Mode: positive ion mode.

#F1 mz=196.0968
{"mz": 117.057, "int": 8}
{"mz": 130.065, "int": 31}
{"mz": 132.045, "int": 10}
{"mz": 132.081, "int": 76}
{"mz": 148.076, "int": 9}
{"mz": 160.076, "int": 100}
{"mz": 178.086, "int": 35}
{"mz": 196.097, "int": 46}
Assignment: Ion C10H14NO3+, likely [M+H]+ of C10H13NO3; structure open.
Assigned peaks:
  130.065 = C9H8N+ loss of CH6O3
  132.045 = C8H6NO+ loss of C2H8O2
  132.081 = C9H10N+ loss of CH2O2 + H2O
  148.076 = C9H10NO+ loss of CH4O2
  160.076 = C10H10NO+ loss of 2 H2O
  178.086 = C10H12NO2+ loss of H2O
  196.097 = C10H14NO3+ precursor

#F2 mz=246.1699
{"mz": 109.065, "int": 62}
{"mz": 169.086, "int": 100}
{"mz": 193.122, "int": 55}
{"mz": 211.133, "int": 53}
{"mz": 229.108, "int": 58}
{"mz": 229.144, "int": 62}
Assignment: Ion formula C12H24NO4+; adduct and structure open.
Assigned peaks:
  109.065 = C7H9O+ loss of C5H15NO3
  169.086 = C9H13O3+ loss of C3H11NO
  193.122 = C12H17O2+ loss of 2 H2O + NH3
  211.133 = C12H19O3+ loss of H2O + NH3
  229.144 = C12H21O4+ loss of NH3

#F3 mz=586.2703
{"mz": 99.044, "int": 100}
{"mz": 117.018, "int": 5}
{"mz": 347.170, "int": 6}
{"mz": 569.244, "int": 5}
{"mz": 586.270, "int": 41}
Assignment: Ion formula probably C24H44NO15+.
Assigned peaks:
  99.044 = C5H7O2+
  117.018 = C4H5O4+
  347.170 = C16H27O8+
  569.244 = C24H41O15+ loss of NH3
  586.270 = C24H44NO15+ precursor

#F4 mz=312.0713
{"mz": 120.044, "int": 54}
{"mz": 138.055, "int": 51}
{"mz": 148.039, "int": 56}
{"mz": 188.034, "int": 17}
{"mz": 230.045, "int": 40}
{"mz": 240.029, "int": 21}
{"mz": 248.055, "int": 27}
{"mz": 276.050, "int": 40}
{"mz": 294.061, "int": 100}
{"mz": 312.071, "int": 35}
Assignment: Ion C13H14NO8+, likely [M+H]+ of C13H13NO8; structure open.
Assigned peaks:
  120.044 = C7H6NO+ loss of C6H8O7
  138.055 = C7H8NO2+ loss of C6H6O6
  148.039 = C8H6NO2+ loss of C5H8O6
  188.034 = C10H6NO3+ loss of C3H8O5
  230.045 = C12H8NO4+ loss of CH6O4
  248.055 = C12H10NO5+ loss of CH2O2 + H2O
  276.050 = C13H10NO6+ loss of 2 H2O
  294.061 = C13H12NO7+ loss of H2O
  312.071 = C13H14NO8+ precursor
Ranked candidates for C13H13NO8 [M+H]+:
  16% O=C(O)CC(O)(CC(=O)Nc1ccccc1C(=O)O)C(=O)O (in silico)
  6% O=C(O)CC(O)(CC(=O)O)C(=O)Nc1ccccc1C(=O)O (in silico)
  78% none of these

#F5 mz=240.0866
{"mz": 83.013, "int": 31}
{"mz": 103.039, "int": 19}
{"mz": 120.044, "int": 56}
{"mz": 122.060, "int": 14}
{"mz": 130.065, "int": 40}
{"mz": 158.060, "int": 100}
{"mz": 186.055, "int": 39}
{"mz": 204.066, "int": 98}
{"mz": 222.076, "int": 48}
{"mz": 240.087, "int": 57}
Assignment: Ion C11H14NO5+, likely [M+H]+ of C11H13NO5; structure open.
Assigned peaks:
  83.013 = C4H3O2+ loss of C7H11NO3
  103.039 = C4H7O3+ loss of C7H7NO2
  120.044 = C7H6NO+ loss of C4H8O4
  122.060 = C7H8NO+ loss of C4H6O4
  130.065 = C9H8N+ loss of C2H6O5
  158.060 = C10H8NO+ loss of CH6O4
  186.055 = C11H8NO2+ loss of 3 H2O
  204.066 = C11H10NO3+ loss of 2 H2O
  222.076 = C11H12NO4+ loss of H2O
  240.087 = C11H14NO5+ precursor
Ranked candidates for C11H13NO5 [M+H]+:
  20% O=C(O)CC(O)CNc1ccccc1C(=O)O (in silico)
  80% none of these

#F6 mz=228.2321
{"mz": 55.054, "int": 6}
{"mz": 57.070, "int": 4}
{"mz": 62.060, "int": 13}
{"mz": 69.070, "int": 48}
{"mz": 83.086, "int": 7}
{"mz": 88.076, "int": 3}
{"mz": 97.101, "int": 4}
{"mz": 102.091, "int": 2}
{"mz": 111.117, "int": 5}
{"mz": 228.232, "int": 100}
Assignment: Ion formula C14H30NO+; adduct and structure open.
Assigned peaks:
  55.054 = C4H7+ loss of C10H23NO
  57.070 = C4H9+ loss of C10H21NO
  62.060 = C2H8NO+ loss of C12H22
  69.070 = C5H9+ loss of C9H21NO
  83.086 = C6H11+ loss of C8H19NO
  88.076 = C4H10NO+ loss of C10H20
  97.101 = C7H13+ loss of C7H17NO
  102.091 = C5H12NO+ loss of C9H18
  111.117 = C8H15+ loss of C6H15NO
  228.232 = C14H30NO+ precursor

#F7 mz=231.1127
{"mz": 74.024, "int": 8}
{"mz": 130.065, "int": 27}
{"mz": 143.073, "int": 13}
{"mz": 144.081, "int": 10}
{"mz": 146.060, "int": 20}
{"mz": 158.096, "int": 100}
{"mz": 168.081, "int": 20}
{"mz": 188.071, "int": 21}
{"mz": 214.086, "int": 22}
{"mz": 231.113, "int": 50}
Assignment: Neutral formula C13H14N2O2 ([M+H]+); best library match Tetrahydroharman-3-carboxylic acid, SMILES CC1NC(C(=O)O)Cc2c1[nH]c1ccccc21.
Assigned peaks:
  74.024 = C2H4NO2+ loss of C11H11N
  130.065 = C9H8N+ indolylmethyl (quinolinium)
  143.073 = C10H9N+•
  144.081 = C10H10N+ loss of C3H5NO2
  146.060 = C9H8NO+ loss of C4H7NO
  158.096 = C11H12N+ loss of C2H3NO2
  168.081 = C12H10N+ loss of CH5NO2
  188.071 = C11H10NO2+ loss of C2H5N
  214.086 = C13H12NO2+ loss of NH3
  231.113 = C13H15N2O2+ precursor

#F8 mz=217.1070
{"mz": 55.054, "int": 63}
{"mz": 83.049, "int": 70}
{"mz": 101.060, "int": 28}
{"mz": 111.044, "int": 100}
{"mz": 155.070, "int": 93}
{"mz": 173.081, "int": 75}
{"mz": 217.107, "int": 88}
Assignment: Ion C10H17O5+, likely [M+H]+ of C10H16O5; structure open.
Assigned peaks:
  55.054 = C4H7+ loss of C6H10O5
  83.049 = C5H7O+ loss of C5H10O4
  101.060 = C5H9O2+ loss of C5H8O3
  111.044 = C6H7O2+ loss of C4H10O3
  155.070 = C8H11O3+ loss of C2H6O2
  173.081 = C8H13O4+ loss of C2H4O
  217.107 = C10H17O5+ precursor
Ranked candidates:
  30% Lactone G (AA-DEG), O=C1CCCCC(=O)OCCOCCO1 as [M+H]+
  17% bis(2-hydroxyethyl) hexanedioate, O=C(CCCCC(=O)OCCO)OCCO as [M+H-H2O]+
  53% none of these

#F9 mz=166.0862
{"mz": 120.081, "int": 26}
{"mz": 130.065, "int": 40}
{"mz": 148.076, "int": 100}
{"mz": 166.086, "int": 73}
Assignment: Ion C9H12NO2+, likely [M+H]+ of C9H11NO2; structure open.
Assigned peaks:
  120.081 = C8H10N+ loss of CH2O2
  130.065 = C9H8N+ loss of 2 H2O
  148.076 = C9H10NO+ loss of H2O
  166.086 = C9H12NO2+ precursor
Ranked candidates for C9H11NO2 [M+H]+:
  37% 2-(Ethylamino)benzoic acid, CCNc1ccccc1C(=O)O
  6% 2-(Dimethylamino)benzoic acid, CN(C)c1ccccc1C(=O)O
  57% none of these

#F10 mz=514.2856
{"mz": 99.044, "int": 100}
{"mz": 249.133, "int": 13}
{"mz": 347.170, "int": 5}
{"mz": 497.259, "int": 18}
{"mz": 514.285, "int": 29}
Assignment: Ion C22H44NO12+, likely [M+NH4]+ of C22H40O12; structure open.
Assigned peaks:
  99.044 = C5H7O2+
  249.133 = C11H21O6+
  497.259 = C22H41O12+ loss of NH3
  514.285 = C22H44NO12+ precursor
Ranked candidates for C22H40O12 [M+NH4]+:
  6% C=CC(=O)OCCOCCOCCOCCOCCOCCOCCOCCOCCC(=O)O
  5% O=C1CCOCCOCCOCCOCCOC(=O)CCOCCOCCOCCOCCO1 (in silico)
  89% none of these

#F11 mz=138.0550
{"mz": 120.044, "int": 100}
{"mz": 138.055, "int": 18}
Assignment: Ion formula C7H8NO2+; adduct and structure open. May be an in-source fragment.
Assigned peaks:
  120.044 = C7H6NO+ loss of H2O
  138.055 = C7H8NO2+ precursor

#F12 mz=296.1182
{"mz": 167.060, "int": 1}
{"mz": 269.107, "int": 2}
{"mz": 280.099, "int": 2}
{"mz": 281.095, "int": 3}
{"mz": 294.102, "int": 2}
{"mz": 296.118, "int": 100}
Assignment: Ion C20H14N3+, likely [M+H]+ of C20H13N3; structure open.
Assigned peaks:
  167.060 = C11H7N2+ loss of C9H7N
  269.107 = C19H13N2+ loss of HCN
  280.099 = C20H12N2+•
  281.095 = C19H11N3+•
  296.118 = C20H14N3+ precursor

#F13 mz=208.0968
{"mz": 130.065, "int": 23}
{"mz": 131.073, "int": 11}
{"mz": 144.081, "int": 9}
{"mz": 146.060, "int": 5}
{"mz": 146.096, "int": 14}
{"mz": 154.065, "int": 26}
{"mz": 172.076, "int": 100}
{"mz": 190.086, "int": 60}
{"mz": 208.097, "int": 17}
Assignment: Ion C11H14NO3+, likely [M+H]+ of C11H13NO3; structure open.
Assigned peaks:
  130.065 = C9H8N+ loss of C2H6O3
  131.073 = C9H9N+•
  144.081 = C10H10N+ loss of CH2O2 + H2O
  146.060 = C9H8NO+ loss of C2H6O2
  146.096 = C10H12N+ loss of CH2O3
  154.065 = C11H8N+ loss of 3 H2O
  172.076 = C11H10NO+ loss of 2 H2O
  190.086 = C11H12NO2+ loss of H2O
  208.097 = C11H14NO3+ precursor
Ranked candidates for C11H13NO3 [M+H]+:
  7% 2-(1-methyl-2-oxopropylamino)-benzoic acid, CC(=O)C(C)Nc1ccccc1C(=O)O
  3% 2-(3-hydroxypyrrolidin-1-yl)benzoic acid, O=C(O)c1ccccc1N1CCC(O)C1
  90% none of these

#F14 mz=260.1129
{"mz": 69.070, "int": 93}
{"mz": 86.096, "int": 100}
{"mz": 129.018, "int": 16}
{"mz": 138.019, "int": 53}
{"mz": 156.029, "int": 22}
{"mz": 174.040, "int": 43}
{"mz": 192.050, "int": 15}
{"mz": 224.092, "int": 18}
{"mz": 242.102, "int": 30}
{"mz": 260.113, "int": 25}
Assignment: Ion formula C11H18NO6+; adduct and structure open. May be an in-source fragment.
Assigned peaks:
  69.070 = C5H9+ loss of C6H9NO6
  86.096 = C5H12N+ loss of C6H6O6
  129.018 = C5H5O4+ loss of C6H13NO2
  138.019 = C6H4NO3+ loss of C5H14O3
  156.029 = C6H6NO4+ loss of C5H12O2
  174.040 = C6H8NO5+ loss of C5H10O
  192.050 = C6H10NO6+ loss of C5H8
  224.092 = C11H14NO4+ loss of 2 H2O
  242.102 = C11H16NO5+ loss of H2O
  260.113 = C11H18NO6+ precursor

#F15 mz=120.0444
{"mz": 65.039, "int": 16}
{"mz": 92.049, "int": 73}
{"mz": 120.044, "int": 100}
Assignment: Ion formula C7H6NO+; adduct and structure open. May be an in-source fragment.
Assigned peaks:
  65.039 = C5H5+ loss of C2HNO
  92.049 = C6H6N+ loss of CO
  120.044 = C7H6NO+ precursor

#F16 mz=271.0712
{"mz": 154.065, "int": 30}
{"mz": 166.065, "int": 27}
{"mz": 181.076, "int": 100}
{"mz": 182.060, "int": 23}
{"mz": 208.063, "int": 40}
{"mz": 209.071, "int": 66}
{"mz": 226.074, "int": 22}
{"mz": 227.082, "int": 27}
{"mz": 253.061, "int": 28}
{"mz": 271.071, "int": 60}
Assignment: Ion C14H11N2O4+, likely [M+H]+ of C14H10N2O4; structure open.
Assigned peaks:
  154.065 = C11H8N+ loss of C3H3NO4
  166.065 = C12H8N+ loss of C2H3NO4
  181.076 = C12H9N2+ loss of C2H2O4
  182.060 = C12H8NO+ loss of C2H3NO3
  208.063 = C13H8N2O+•
  209.071 = C13H9N2O+ loss of CH2O3
  226.074 = C13H10N2O2+•
  227.082 = C13H11N2O2+ loss of CO2
  253.061 = C14H9N2O3+ loss of H2O
  271.071 = C14H11N2O4+ precursor
Ranked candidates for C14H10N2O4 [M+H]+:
  18% 5,10-dihydrophenazine-2,7-dicarboxylic acid, O=C(O)c1ccc2c(c1)Nc1ccc(C(=O)O)cc1N2
  12% 5,5a-dihydrophenazine-1,6-dicarboxylic acid, O=C(O)C1=CC=CC2=Nc3c(cccc3C(=O)O)NC12
  6% 10H-phenazine-1,5-dicarboxylic acid, O=C(O)c1cccc2c1Nc1ccccc1N2C(=O)O
  3% 1,10-phenanthroline-1,10-dicarboxylic acid, O=C(O)N1C=CC=c2ccc3c(c21)N(C(=O)O)C=CC=3
  61% none of these

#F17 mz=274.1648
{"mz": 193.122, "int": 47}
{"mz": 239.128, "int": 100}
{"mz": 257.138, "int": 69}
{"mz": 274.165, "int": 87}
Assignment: Ion formula C13H24NO5+; adduct and structure open.
Assigned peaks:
  193.122 = C12H17O2+ loss of CH7NO3
  239.128 = C13H19O4+ loss of H2O + NH3
  257.138 = C13H21O5+ loss of NH3
  274.165 = C13H24NO5+ precursor

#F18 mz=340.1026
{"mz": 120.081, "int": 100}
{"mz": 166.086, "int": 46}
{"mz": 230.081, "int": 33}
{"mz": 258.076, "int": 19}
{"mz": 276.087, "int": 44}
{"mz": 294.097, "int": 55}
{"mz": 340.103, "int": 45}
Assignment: Ion formula C15H18NO8+; adduct and structure open.
Assigned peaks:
  120.081 = C8H10N+
  166.086 = C9H12NO2+ loss of C6H6O6
  230.081 = C13H12NO3+ loss of C2H6O5
  258.076 = C14H12NO4+ loss of CH6O4
  276.087 = C14H14NO5+ loss of CH2O2 + H2O
  294.097 = C14H16NO6+ loss of CH2O2
  340.103 = C15H18NO8+ precursor

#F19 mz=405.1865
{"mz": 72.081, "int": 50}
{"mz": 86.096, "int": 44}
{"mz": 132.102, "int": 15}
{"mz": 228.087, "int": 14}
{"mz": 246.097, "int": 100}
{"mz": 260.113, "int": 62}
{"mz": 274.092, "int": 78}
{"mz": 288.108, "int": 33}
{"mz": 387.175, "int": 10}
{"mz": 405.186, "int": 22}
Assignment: Ion C17H29N2O9+, likely [M+H]+ of C17H28N2O9; structure open.
Assigned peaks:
  72.081 = C4H10N+
  86.096 = C5H12N+
  132.102 = C6H14NO2+
  228.087 = C10H14NO5+ loss of C7H15NO4
  246.097 = C10H16NO6+ loss of C7H13NO3
  260.113 = C11H18NO6+ loss of C6H11NO3
  274.092 = C11H16NO7+ loss of C6H13NO2
  288.108 = C12H18NO7+ loss of C5H11NO2
  405.186 = C17H29N2O9+ precursor

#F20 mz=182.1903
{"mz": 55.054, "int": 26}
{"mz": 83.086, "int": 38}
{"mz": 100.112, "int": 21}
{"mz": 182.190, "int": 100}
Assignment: Ion formula C12H24N+; adduct and structure open.
Assigned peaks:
  55.054 = C4H7+ loss of C8H17N
  83.086 = C6H11+ loss of C6H13N
  100.112 = C6H14N+ loss of C6H10
  182.190 = C12H24N+ precursor
